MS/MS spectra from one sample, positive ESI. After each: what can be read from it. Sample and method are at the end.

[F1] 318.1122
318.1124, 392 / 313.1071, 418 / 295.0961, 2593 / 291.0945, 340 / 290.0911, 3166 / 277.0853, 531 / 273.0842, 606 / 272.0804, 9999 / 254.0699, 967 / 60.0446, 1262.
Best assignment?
No annotation. Retention 5.1 min.

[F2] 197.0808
197.0807, 8710 C10H13O4+ (precursor) / 181.0856, 5087 / 180.1016, 3078 / 153.0907, 9999 C9H13O2+ loss of CO2 / 142.0497, 4494 / 139.0751, 2622 C8H11O2+ loss of C2H2O2 / 139.0388, 3784 C7H7O3+ loss of C3H6O / 137.0595, 6137 C8H9O2+ loss of C2H4O2 / 125.0595, 3327 C7H9O2+ loss of C3H4O2 / 125.0231, 4970 C6H5O3+ loss of C4H8O.
What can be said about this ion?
Composition C10H13O4+; not identified further. Retention 4.9 min.

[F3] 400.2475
400.2481, 5859 C24H34NO4+ (precursor) / 382.2359, 2832 / 201.1636, 9999 C15H21+ loss of C9H13NO4 / 196.0965, 4331 C10H14NO3+ / 188.0553, 1429 / 145.1013, 2351 C11H13+ / 107.0852, 2013 C8H11+ / 105.0698, 1808 C8H9+ / 95.0853, 1315 C7H11+ / 84.0443, 2032 C4H6NO+.
Best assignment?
Formula C24H33NO4, ion [M+H]+. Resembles Altersetin (CC=CC=CC1C=CC2CC(C)CCC2C1(C)C(O)=C1C(=O)C(C(C)O)N=C1O) but not peak for peak; possibly an isomer. The isomer CC=CC=CC1C=CC2CC(C)CCC2C1(C)C(=O)c1c(O)[nH]c(C(C)O)c1O fits about as well. Class: Pyrrolines. Retention 5.3 min.

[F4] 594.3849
594.3871, 2148 C30H52N5O7+ (precursor) / 481.3018, 3510 C24H41N4O6+ loss of C6H11NO / 467.2874, 1952 / 453.3061, 5532 C23H41N4O5+ loss of C7H11NO2 / 439.2914, 2176 / 271.1651, 1859 C13H23N2O4+ / 194.1175, 9999 C11H16NO2+ / 157.0970, 3833 C7H13N2O2+ / 114.0550, 4555 C5H8NO2+ / 58.0654, 2027 C3H8N+.
Annotation?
Level 3: C30H51N5O7 | [M+H]+ | Destruxin B or isomer | CCC(C)C1NC(=O)C2CCCN2C(=O)C(CC(C)C)OC(=O)CCNC(=O)C(C)N(C)C(=O)C(C(C)C)N(C)C1=O. (Peptidomimetics). Retention 5.5 min.

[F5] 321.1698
321.1687, 9999 C18H25O5+ (precursor) / 303.1611, 5160 / 285.1491, 5667 C18H21O3+ loss of 2 H2O / 267.1372, 3175 C18H19O2+ loss of 3 H2O / 257.0804, 3532 / 231.0651, 3770 / 163.1117, 5188 C11H15O+ loss of C7H10O4 / 161.0965, 2669 C11H13O+ loss of C7H12O4 / 123.0437, 3701 C7H7O2+ loss of C11H18O3 / 121.1008, 3615 C9H13+.
Annotation?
Composition C18H25O5+; not identified further. Retention 5.4 min.

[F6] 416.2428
370.2376, 4499 C23H32NO3+ loss of CH2O2 / 210.1121, 7084 C11H16NO3+ / 188.0555, 9999 C7H10NO5+ / 173.1321, 5620 C13H17+ / 170.0443, 6367 C7H8NO4+ / 166.0861, 4616 C9H12NO2+ / 159.1166, 4321 C12H15+ / 152.0342, 8031 C7H6NO3+ / 102.0552, 5502 C4H8NO2+ / 84.0444, 5829 C4H6NO+.
What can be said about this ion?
Ion C24H34NO5+, likely [M+H]+ of C24H33NO5; structure open. Retention 5.1 min.

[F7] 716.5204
576.4981, 1243 C36H66NO4+ loss of C3H9O4P / 575.5024, 3852 C37H67O4+ loss of C2H8NO4P / 313.2715, 1257 / 306.2785, 9999 C20H36NO+ / 109.1012, 754 C8H13+ / 95.0855, 2400 C7H11+ / 81.0697, 2729 C6H9+ / 71.0855, 2314 C5H11+ / 67.0542, 957 C5H7+ / 57.0701, 1328 C4H9+.
What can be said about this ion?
Lipid: PE 34:2 (C39H74NO8P, [M+H]+). Retention 5.0 min.

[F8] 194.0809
178.0861, 4360 / 151.0752, 1302 C9H11O2+ loss of HNCO / 150.0912, 1077 C9H12NO+ loss of CO2 / 137.0596, 9999 C8H9O2+ loss of C2H3NO / 133.0647, 1196 C9H9O+ loss of CH3NO2 / 131.9741, 1465 / 113.9636, 2683 / 109.0647, 4087 C7H9O+ loss of C3H3NO2 / 105.0699, 768 C8H9+ loss of C2H3NO3 / 81.0698, 3615 C6H9+ loss of C4H3NO3.
Which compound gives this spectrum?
Composition C10H12NO3+; not identified further. Retention 5.5 min.

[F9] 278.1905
278.1891, 9999 C20H24N+ (precursor) / 233.1322, 5629 C18H17+ loss of C2H7N / 191.0851, 1531 C15H11+ loss of C5H13N / 149.0231, 2842 / 140.0345, 1306 / 117.0698, 3757 C9H9+ loss of C11H15N / 105.0698, 3982 C8H9+ loss of C12H15N / 95.0854, 1476 C7H11+ loss of C13H13N / 91.0542, 4484 C7H7+ loss of C13H17N / 81.0698, 1969 C6H9+ loss of C14H15N.
What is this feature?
Composition C20H24N+; not identified further. Class: Dibenzocycloheptenes. Retention 4.8 min.

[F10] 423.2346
423.2348, 9999 C21H36NaO7+ (precursor) / 251.1246, 840 C12H20NaO4+ loss of C9H16O3 / 195.0990, 1636 C9H16NaO3+ / 109.1009, 774 C8H13+ / 71.0887, 626.
Which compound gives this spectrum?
Composition C21H36NaO7+; not identified further. Retention 5.5 min.

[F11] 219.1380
219.1378, 9999 C14H19O2+ (precursor) / 201.0544, 439 / 191.0706, 366 / 177.0907, 665 C11H13O2+ loss of C3H6 / 173.1324, 325 C13H17+ loss of CH2O2 / 163.0752, 1266 C10H11O2+ loss of C4H8 / 145.1009, 249 C11H13+ loss of C3H6O2 / 135.0801, 257 C9H11O+ loss of C5H8O / 113.0594, 306 C6H9O2+ loss of C8H10 / 57.0701, 516 C4H9+ loss of C10H10O2.
Which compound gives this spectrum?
Composition C14H19O2+; not identified further. Retention 5.2 min.

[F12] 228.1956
193.1586, 3559 C13H21O+ loss of H2O + NH3 / 175.1479, 7377 C13H19+ loss of 2 H2O + NH3 / 133.1011, 2129 C10H13+ loss of C3H13NO2 / 109.1011, 7035 C8H13+ loss of C5H13NO2 / 97.1012, 3286 C7H13+ loss of C6H13NO2 / 95.0854, 9999 C7H11+ loss of C6H15NO2 / 83.0854, 5141 C6H11+ loss of C7H15NO2 / 81.0698, 4336 C6H9+ loss of C7H17NO2 / 69.0699, 2165 C5H9+ loss of C8H17NO2 / 67.0543, 3047 C5H7+ loss of C8H19NO2.
Best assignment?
Composition C13H26NO2+; not identified further. Class: Fatty Acyls. Retention 4.9 min.

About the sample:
Mass spectrometer: Q Exactive
Run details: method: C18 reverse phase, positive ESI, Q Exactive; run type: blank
Dataset: Chemical and Genetic Fungal Diversity
Tags: LCMS, ALTERNARIA
Repository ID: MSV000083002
